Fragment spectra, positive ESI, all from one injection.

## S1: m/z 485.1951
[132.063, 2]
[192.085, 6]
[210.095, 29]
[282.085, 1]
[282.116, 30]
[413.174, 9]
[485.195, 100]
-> No confident match or formula. Elutes at 134 s.

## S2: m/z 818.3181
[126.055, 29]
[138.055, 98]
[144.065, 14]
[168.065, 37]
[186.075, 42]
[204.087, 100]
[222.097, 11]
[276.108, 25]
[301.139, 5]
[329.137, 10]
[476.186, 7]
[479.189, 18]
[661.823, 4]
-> Unassigned. Elutes at 167 s.

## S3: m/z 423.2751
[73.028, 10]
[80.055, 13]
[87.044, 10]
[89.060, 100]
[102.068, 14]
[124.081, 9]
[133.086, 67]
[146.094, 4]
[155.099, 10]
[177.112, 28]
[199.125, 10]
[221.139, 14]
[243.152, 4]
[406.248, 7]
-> Unassigned. Elutes at 236 s.

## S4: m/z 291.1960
[81.070, 38] (C6H9+)
[93.070, 26] (C7H9+)
[95.086, 45] (C7H11+)
[107.086, 27] (C8H11+)
[109.101, 36] (C8H13+)
[111.081, 43]
[119.086, 31] (C9H11+)
[131.086, 36] (C10H11+)
[133.101, 27] (C10H13+)
[147.117, 29] (C11H15+)
[177.091, 29]
[187.112, 25]
[273.185, 95] (C18H25O2+)
[291.196, 100] (C18H27O3+ precursor)
-> Level 3: related to the [M+H-2H2O]+ ion of Dihydroartemisinin, CC1CCC2C(C)C(O)OC3OC4(C)CCC1C32OO4, with +C3H6 (+42.0470 Da). That gives C18H27O3+. The formula is firmer than the structure. Elutes at 351 s.

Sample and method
Organism listed for the study: Cyanobacteria
Acquired on: Q Exactive
Study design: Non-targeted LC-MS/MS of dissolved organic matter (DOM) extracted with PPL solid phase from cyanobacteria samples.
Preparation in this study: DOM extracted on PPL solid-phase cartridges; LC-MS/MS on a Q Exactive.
Material: dissolved organic matter PPL extract
Extract: PPL solid phase extraction
Data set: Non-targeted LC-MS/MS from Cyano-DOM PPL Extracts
